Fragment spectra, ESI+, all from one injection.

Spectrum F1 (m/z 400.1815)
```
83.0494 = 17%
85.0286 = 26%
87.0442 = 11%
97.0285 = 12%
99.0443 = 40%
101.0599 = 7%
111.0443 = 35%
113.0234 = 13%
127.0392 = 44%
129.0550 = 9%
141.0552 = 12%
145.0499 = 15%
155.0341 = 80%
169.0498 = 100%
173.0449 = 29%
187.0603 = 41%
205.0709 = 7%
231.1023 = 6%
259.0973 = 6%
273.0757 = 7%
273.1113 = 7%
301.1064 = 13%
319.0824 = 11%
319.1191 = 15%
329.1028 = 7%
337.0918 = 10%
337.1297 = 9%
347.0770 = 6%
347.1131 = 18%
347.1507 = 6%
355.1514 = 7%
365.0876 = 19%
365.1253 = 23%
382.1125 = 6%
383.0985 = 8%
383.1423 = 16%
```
C15H30NO11+; most likely C15H26O11 as [M+NH4]+. No structure assigned. Likely class: Organooxygen compounds. Retention 2.4 min.
Peaks:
  205.0709: C8H13O6+
  187.0603: C8H11O5+
  173.0449: C7H9O5+
  169.0498: C8H9O4+
  155.0341: C7H7O4+
  145.0499: C6H9O4+
  141.0552: C7H9O3+
  129.0550: C6H9O3+
  127.0392: C6H7O3+
  113.0234: C5H5O3+
  111.0443: C6H7O2+
  101.0599: C5H9O2+
  99.0443: C5H7O2+
  97.0285: C5H5O2+
  87.0442: C4H7O2+
  85.0286: C4H5O2+
  83.0494: C5H7O+

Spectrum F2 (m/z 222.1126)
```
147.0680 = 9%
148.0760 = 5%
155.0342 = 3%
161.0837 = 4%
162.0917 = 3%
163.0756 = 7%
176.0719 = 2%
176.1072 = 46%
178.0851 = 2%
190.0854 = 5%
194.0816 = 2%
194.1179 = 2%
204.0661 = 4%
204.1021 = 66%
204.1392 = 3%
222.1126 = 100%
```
The ion is C12H16NO3+. Retention 2.4 min.
Peaks:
  222.1126: C12H16NO3+ precursor
  204.1021: C12H14NO2+
  176.1072: C11H14NO+
  163.0756: C10H11O2+
  162.0917: C10H12NO+
  148.0760: C9H10NO+
  147.0680: C9H9NO+•

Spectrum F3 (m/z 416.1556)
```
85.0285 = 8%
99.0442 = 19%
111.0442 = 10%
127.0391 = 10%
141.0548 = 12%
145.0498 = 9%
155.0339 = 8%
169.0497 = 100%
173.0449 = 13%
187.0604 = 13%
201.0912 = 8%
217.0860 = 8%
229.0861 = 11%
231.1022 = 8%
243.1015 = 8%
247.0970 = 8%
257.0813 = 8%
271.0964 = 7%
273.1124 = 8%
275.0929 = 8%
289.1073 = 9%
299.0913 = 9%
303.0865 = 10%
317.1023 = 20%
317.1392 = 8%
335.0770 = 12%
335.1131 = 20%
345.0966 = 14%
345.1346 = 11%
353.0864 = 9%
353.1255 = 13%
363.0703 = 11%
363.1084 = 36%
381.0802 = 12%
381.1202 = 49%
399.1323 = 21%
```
C18H26NO10+; most likely C18H22O10 as [M+NH4]+. No structure assigned. Retention 2.4 min.
Peaks:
  363.1084: C18H19O8+
  353.0864: C16H17O9+
  345.0966: C18H17O7+
  335.1131: C17H19O7+
  335.0770: C16H15O8+
  317.1023: C17H17O6+
  303.0865: C16H15O6+
  299.0913: C17H15O5+
  289.1073: C16H17O5+
  273.1124: C16H17O4+
  271.0964: C16H15O4+
  257.0813: C15H13O4+
  247.0970: C14H15O4+
  243.1015: C15H15O3+
  231.1022: C14H15O3+
  217.0860: C13H13O3+
  201.0912: C13H13O2+
  187.0604: C8H11O5+
  173.0449: C7H9O5+
  169.0497: C8H9O4+
  155.0339: C7H7O4+
  145.0498: C6H9O4+
  141.0548: C7H9O3+
  127.0391: C6H7O3+
  111.0442: C6H7O2+
  99.0442: C5H7O2+
  85.0285: C4H5O2+

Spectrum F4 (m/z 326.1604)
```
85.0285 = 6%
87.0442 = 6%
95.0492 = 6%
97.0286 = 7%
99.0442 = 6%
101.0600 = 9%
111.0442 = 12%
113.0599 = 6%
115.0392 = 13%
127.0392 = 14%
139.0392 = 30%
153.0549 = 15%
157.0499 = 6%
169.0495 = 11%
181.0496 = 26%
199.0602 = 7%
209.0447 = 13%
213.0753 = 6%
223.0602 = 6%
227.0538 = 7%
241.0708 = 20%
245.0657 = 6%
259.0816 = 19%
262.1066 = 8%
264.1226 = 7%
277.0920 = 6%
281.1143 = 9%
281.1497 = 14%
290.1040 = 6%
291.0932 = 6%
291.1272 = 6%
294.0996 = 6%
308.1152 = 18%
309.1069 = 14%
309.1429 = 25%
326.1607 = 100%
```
The ion is C16H24NO6+. Retention 2.4 min.
Peaks:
  326.1607: C16H24NO6+ precursor
  264.1226: C14H18NO4+
  241.0708: C11H13O6+
  223.0602: C11H11O5+
  213.0753: C10H13O5+
  209.0447: C10H9O5+
  199.0602: C9H11O5+
  181.0496: C9H9O4+
  169.0495: C8H9O4+
  157.0499: C7H9O4+
  153.0549: C8H9O3+
  139.0392: C7H7O3+
  127.0392: C6H7O3+
  115.0392: C5H7O3+
  113.0599: C6H9O2+
  111.0442: C6H7O2+
  101.0600: C5H9O2+
  99.0442: C5H7O2+
  97.0286: C5H5O2+
  95.0492: C6H7O+
  87.0442: C4H7O2+
  85.0285: C4H5O2+

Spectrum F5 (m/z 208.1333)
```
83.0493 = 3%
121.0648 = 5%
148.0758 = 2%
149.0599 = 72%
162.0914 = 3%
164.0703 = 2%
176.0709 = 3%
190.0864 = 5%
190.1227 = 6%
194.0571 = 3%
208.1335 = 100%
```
The ion is C12H18NO2+. Retention 2.4 min.
Peaks:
  208.1335: C12H18NO2+ precursor
  190.1227: C12H16NO+
  162.0914: C10H12NO+
  149.0599: C9H9O2+
  121.0648: C8H9O+
  83.0493: C5H7O+

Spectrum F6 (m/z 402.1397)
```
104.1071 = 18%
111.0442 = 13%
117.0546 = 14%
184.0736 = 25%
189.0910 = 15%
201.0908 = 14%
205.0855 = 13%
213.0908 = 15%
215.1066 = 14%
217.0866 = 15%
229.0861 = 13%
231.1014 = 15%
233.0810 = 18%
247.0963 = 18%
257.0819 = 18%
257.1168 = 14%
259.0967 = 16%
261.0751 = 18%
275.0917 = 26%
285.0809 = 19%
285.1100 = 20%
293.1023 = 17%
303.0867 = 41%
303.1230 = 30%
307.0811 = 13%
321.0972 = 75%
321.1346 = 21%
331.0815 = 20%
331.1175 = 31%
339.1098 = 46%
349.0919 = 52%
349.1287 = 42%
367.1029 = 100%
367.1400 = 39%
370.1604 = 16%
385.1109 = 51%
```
C17H24NO10+; most likely C17H20O10 as [M+NH4]+. No structure assigned. Retention 2.5 min.
Peaks:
  367.1029: C17H19O9+
  349.0919: C17H17O8+
  331.0815: C17H15O7+
  321.0972: C16H17O7+
  307.0811: C15H15O7+
  303.0867: C16H15O6+
  293.1023: C15H17O6+
  275.0917: C15H15O5+
  261.0751: C14H13O5+
  259.0967: C15H15O4+
  257.1168: C16H17O3+
  257.0819: C15H13O4+
  247.0963: C14H15O4+
  233.0810: C13H13O4+
  231.1014: C14H15O3+
  229.0861: C14H13O3+
  217.0866: C13H13O3+
  215.1066: C14H15O2+
  213.0908: C14H13O2+
  205.0855: C12H13O3+
  201.0908: C13H13O2+
  189.0910: C12H13O2+
  184.0736: C9H12O4+•
  117.0546: C5H9O3+
  111.0442: C6H7O2+

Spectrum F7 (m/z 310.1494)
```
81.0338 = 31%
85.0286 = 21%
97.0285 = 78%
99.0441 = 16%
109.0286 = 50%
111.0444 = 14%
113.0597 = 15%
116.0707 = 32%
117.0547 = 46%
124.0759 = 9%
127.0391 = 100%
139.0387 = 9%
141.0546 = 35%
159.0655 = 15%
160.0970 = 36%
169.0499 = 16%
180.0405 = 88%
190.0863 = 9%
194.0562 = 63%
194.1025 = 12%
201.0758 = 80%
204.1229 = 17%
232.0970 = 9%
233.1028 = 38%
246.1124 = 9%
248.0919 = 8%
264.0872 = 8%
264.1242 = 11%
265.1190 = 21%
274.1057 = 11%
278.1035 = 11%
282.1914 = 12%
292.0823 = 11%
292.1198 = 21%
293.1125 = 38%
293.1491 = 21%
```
The ion is C12H24NO8+. Retention 2.5 min.
Peaks:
  274.1057: C12H18O7+•
  233.1028: C10H17O6+
  204.1229: C9H18NO4+
  201.0758: C9H13O5+
  194.1025: C7H16NO5+
  190.0863: C11H12NO2+
  169.0499: C8H9O4+
  160.0970: C7H14NO3+
  159.0655: C7H11O4+
  141.0546: C7H9O3+
  139.0387: C7H7O3+
  127.0391: C6H7O3+
  117.0547: C5H9O3+
  113.0597: C6H9O2+
  111.0444: C6H7O2+
  109.0286: C6H5O2+
  99.0441: C5H7O2+
  97.0285: C5H5O2+
  85.0286: C4H5O2+
  81.0338: C5H5O+

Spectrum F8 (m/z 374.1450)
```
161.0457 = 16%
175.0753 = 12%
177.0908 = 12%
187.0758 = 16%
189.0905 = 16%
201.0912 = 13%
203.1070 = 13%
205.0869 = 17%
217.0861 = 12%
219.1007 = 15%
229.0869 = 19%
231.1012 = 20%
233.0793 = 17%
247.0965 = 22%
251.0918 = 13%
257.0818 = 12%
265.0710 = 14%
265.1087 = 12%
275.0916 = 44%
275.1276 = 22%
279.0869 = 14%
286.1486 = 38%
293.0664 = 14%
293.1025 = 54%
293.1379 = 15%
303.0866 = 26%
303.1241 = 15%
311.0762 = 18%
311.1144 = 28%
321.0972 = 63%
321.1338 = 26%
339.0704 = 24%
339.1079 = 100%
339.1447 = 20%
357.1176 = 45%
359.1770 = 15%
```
C16H24NO9+; most likely C16H20O9 as [M+NH4]+. No structure assigned. Retention 2.5 min.
Peaks:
  357.1176: C16H21O9+
  339.1079: C16H19O8+
  321.0972: C16H17O7+
  311.0762: C14H15O8+
  303.0866: C16H15O6+
  293.1025: C15H17O6+
  293.0664: C14H13O7+
  279.0869: C14H15O6+
  275.0916: C15H15O5+
  265.0710: C13H13O6+
  257.0818: C15H13O4+
  251.0918: C13H15O5+
  247.0965: C14H15O4+
  231.1012: C14H15O3+
  229.0869: C14H13O3+
  217.0861: C13H13O3+
  205.0869: C12H13O3+
  203.1070: C13H15O2+
  201.0912: C13H13O2+
  189.0905: C12H13O2+
  187.0758: C12H11O2+
  177.0908: C11H13O2+
  175.0753: C11H11O2+

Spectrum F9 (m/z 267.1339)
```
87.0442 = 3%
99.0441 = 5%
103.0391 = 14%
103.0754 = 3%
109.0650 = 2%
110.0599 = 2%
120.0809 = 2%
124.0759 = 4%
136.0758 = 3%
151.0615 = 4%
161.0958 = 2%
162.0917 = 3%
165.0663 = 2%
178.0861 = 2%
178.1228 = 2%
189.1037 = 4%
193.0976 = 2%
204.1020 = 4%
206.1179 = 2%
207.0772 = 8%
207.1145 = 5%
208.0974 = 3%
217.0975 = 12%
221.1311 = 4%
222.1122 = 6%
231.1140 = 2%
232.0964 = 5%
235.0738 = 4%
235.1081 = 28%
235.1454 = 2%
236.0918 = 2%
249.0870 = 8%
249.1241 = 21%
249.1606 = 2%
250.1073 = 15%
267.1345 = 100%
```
The ion is C13H19N2O4+. Retention 2.6 min.
Peaks:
  267.1345: C13H19N2O4+ precursor
  250.1073: C13H16NO4+
  249.1241: C13H17N2O3+
  236.0918: C12H14NO4+
  235.1081: C12H15N2O3+
  232.0964: C13H14NO3+
  231.1140: C13H15N2O2+
  222.1122: C12H16NO3+
  217.0975: C12H13N2O2+
  208.0974: C11H14NO3+
  207.0772: C10H11N2O3+
  206.1179: C12H16NO2+
  204.1020: C12H14NO2+
  193.0976: C10H13N2O2+
  178.1228: C11H16NO+
  178.0861: C10H12NO2+
  165.0663: C8H9N2O2+
  162.0917: C10H12NO+
  161.0958: C11H13O+
  136.0758: C8H10NO+
  124.0759: C7H10NO+
  120.0809: C8H10N+
  110.0599: C6H8NO+
  109.0650: C7H9O+
  103.0754: C5H11O2+
  103.0391: C4H7O3+
  99.0441: C5H7O2+
  87.0442: C4H7O2+

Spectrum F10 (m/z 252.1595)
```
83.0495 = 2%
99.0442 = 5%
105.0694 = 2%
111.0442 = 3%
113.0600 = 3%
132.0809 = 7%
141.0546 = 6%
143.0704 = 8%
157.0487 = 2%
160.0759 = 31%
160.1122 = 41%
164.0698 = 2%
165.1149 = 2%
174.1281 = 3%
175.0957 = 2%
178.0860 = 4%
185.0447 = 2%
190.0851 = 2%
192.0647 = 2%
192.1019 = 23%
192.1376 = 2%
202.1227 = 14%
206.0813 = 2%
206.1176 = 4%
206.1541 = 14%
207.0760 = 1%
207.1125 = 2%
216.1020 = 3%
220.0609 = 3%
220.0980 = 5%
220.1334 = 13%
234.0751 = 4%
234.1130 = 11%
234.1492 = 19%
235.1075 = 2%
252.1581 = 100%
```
Unassigned. Retention 2.6 min.

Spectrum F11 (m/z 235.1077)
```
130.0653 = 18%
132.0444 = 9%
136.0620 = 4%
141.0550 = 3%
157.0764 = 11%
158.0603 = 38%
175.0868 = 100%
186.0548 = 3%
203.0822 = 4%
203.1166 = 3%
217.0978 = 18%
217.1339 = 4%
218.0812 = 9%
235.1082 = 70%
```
The ion is C12H15N2O3+. Retention 2.6 min.
Peaks:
  235.1082: C12H15N2O3+ precursor
  218.0812: C12H12NO3+
  217.0978: C12H13N2O2+
  175.0868: C10H11N2O+
  158.0603: C10H8NO+
  157.0764: C10H9N2+
  132.0444: C8H6NO+
  130.0653: C9H8N+

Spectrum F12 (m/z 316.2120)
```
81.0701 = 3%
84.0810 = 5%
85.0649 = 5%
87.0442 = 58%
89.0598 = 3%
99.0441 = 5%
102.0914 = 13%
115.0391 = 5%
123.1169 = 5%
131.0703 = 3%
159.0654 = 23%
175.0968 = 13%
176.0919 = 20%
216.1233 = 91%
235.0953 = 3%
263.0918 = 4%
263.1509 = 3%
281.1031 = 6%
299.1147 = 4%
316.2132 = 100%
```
C16H30NO5+; most likely C16H29NO5 as [M+H]+. No structure assigned. Retention 2.7 min.
Peaks:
  316.2132: C16H30NO5+ precursor
  216.1233: C10H18NO4+
  176.0919: C7H14NO4+
  175.0968: C8H15O4+
  159.0654: C7H11O4+
  123.1169: C9H15+
  115.0391: C5H7O3+
  102.0914: C5H12NO+
  99.0441: C5H7O2+
  87.0442: C4H7O2+
  85.0649: C5H9O+
  84.0810: C5H10N+
Chance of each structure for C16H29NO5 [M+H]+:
  0.49 COC(=O)CCC(=O)OCCN1C(C)(C)CC(O)CC1(C)C
  0.06 C=C(CC(=O)OC)OOCCN1C(C)(C)CC(O)CC1(C)C
  0.03 COC(=O)CCC(=O)OCCN1C(C)(C)CCC(O)C1(C)C
  0.42 not listed

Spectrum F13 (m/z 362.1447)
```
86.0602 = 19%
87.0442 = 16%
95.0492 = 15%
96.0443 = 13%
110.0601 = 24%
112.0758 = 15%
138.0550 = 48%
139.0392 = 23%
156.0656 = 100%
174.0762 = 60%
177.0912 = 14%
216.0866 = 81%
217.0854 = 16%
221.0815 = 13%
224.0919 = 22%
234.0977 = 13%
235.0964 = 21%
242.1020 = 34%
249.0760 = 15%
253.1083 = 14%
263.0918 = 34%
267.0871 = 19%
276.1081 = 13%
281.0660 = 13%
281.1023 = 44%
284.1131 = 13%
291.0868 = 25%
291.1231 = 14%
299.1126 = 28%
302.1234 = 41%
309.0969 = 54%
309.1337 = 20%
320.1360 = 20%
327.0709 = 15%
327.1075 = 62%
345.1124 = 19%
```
The ion is C15H24NO9+. Retention 2.7 min.
Peaks:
  327.1075: C15H19O8+
  309.0969: C15H17O7+
  302.1234: C13H20NO7+
  299.1126: C14H19O7+
  291.0868: C15H15O6+
  284.1131: C13H18NO6+
  281.1023: C14H17O6+
  281.0660: C13H13O7+
  276.1081: C11H18NO7+
  267.0871: C13H15O6+
  263.0918: C14H15O5+
  253.1083: C13H17O5+
  249.0760: C13H13O5+
  242.1020: C11H16NO5+
  235.0964: C13H15O4+
  234.0977: C9H16NO6+
  224.0919: C11H14NO4+
  221.0815: C12H13O4+
  217.0854: C13H13O3+
  216.0866: C9H14NO5+
  177.0912: C11H13O2+
  174.0762: C7H12NO4+
  156.0656: C7H10NO3+
  139.0392: C7H7O3+
  138.0550: C7H8NO2+
  112.0758: C6H10NO+
  110.0601: C6H8NO+
  96.0443: C5H6NO+
  95.0492: C6H7O+
  87.0442: C4H7O2+
  86.0602: C4H8NO+

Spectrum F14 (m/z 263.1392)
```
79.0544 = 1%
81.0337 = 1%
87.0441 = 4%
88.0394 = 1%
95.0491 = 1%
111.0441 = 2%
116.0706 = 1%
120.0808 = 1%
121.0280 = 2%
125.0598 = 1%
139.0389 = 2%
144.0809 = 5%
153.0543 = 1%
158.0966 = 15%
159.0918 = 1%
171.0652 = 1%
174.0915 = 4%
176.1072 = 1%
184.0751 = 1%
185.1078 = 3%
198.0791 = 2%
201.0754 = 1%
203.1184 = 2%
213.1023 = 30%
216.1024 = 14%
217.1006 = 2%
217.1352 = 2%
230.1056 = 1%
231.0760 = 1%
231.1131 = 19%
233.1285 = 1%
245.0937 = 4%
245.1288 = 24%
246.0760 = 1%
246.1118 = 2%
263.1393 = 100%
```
The ion is C14H19N2O3+. Retention 2.7 min.
Peaks:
  263.1393: C14H19N2O3+ precursor
  245.1288: C14H17N2O2+
  231.1131: C13H15N2O2+
  216.1024: C13H14NO2+
  213.1023: C13H13N2O+
  203.1184: C12H15N2O+
  185.1078: C12H13N2+
  176.1072: C11H14NO+
  174.0915: C11H12NO+
  159.0918: C10H11N2+
  158.0966: C11H12N+
  153.0543: C8H9O3+
  144.0809: C10H10N+
  139.0389: C7H7O3+
  121.0280: C7H5O2+
  120.0808: C8H10N+
  111.0441: C6H7O2+
  87.0441: C4H7O2+

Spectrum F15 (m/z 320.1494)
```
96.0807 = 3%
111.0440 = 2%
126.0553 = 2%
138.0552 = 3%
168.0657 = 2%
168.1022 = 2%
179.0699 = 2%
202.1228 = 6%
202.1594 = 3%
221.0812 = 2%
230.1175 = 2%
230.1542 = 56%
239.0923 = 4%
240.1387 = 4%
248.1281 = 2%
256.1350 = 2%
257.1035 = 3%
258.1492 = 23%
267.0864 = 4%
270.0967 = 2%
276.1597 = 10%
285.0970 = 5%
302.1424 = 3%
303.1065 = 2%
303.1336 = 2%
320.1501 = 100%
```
C17H22NO5+; most likely C17H21NO5 as [M+H]+. No structure assigned. Retention 2.8 min.
Peaks:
  320.1501: C17H22NO5+ precursor
  276.1597: C16H22NO3+
  258.1492: C16H20NO2+
  240.1387: C16H18NO+
  239.0923: C12H15O5+
  230.1542: C15H20NO+
  202.1594: C14H20N+
  202.1228: C13H16NO+
  168.1022: C9H14NO2+
  138.0552: C7H8NO2+
  126.0553: C6H8NO2+
  96.0807: C6H10N+

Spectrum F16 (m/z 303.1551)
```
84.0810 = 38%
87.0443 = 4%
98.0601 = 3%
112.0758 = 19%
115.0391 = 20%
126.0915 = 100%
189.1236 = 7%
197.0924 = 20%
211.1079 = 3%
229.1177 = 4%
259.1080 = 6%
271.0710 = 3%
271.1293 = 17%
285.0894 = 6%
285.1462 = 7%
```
C13H23N2O6+; most likely C13H22N2O6 as [M+H]+. No structure assigned. Likely class: Carboxylic acids and derivatives. Retention 2.8 min.
Peaks:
  271.1293: C12H19N2O5+
  229.1177: C10H17N2O4+
  197.0924: C9H13N2O3+
  189.1236: C8H17N2O3+
  126.0915: C7H12NO+
  115.0391: C5H7O3+
  112.0758: C6H10NO+
  87.0443: C4H7O2+
  84.0810: C5H10N+
Chance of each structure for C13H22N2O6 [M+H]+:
  0.26 6-acetamido-2-[(4-methoxy-4-oxobutanoyl)amino]hexanoic acid, COC(=O)CCC(=O)NC(CCCCNC(C)=O)C(=O)O
  0.03 COC(=O)CCC(=O)NCCCCC(NC(C)=O)C(=O)O (in silico)
  0.71 not listed

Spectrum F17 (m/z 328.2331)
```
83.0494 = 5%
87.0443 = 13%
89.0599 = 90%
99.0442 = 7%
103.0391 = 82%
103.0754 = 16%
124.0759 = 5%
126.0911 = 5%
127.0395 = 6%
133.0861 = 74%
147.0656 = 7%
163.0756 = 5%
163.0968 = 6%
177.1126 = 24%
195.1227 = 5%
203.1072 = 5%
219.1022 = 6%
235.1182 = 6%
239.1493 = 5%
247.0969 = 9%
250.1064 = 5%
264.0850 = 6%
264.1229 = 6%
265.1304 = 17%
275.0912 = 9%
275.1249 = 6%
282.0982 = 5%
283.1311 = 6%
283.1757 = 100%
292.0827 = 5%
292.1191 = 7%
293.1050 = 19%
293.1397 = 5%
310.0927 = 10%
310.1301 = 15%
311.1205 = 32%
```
C14H34NO7+; most likely C14H30O7 as [M+NH4]+. No structure assigned. Likely class: Organooxygen compounds. Retention 2.8 min.
Peaks:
  283.1757: C12H27O7+
  239.1493: C10H23O6+
  195.1227: C8H19O5+
  177.1126: C8H17O4+
  163.0968: C7H15O4+
  163.0756: C10H11O2+
  147.0656: C6H11O4+
  133.0861: C6H13O3+
  127.0395: C6H7O3+
  103.0754: C5H11O2+
  103.0391: C4H7O3+
  99.0442: C5H7O2+
  89.0599: C4H9O2+
  87.0443: C4H7O2+
  83.0494: C5H7O+

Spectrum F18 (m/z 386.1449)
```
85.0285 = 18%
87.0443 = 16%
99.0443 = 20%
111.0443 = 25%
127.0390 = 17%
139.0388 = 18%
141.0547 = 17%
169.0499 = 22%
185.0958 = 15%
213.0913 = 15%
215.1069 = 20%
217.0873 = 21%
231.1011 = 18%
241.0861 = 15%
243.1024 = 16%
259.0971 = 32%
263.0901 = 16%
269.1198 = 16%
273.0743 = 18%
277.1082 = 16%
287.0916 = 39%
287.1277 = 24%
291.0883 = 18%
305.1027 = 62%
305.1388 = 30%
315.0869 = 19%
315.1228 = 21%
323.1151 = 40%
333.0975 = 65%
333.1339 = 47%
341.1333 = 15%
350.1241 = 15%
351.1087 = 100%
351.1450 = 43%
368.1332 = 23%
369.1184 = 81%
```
The ion is C17H24NO9+. Retention 2.8 min.
Peaks:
  369.1184: C17H21O9+
  351.1087: C17H19O8+
  350.1241: C17H20NO7+
  333.0975: C17H17O7+
  315.0869: C17H15O6+
  305.1027: C16H17O6+
  287.0916: C16H15O5+
  277.1082: C15H17O5+
  259.0971: C15H15O4+
  243.1024: C15H15O3+
  241.0861: C15H13O3+
  231.1011: C14H15O3+
  215.1069: C14H15O2+
  213.0913: C14H13O2+
  185.0958: C13H13O+
  169.0499: C8H9O4+
  141.0547: C7H9O3+
  139.0388: C7H7O3+
  127.0390: C6H7O3+
  111.0443: C6H7O2+
  99.0443: C5H7O2+
  87.0443: C4H7O2+
  85.0285: C4H5O2+

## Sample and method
Source given for the study: Ocean Environmental Samples
Mass spectrometer: Q Exactive
This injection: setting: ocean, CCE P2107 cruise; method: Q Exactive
Title: 220420 CCEP2107JA EnvMetabOrbi
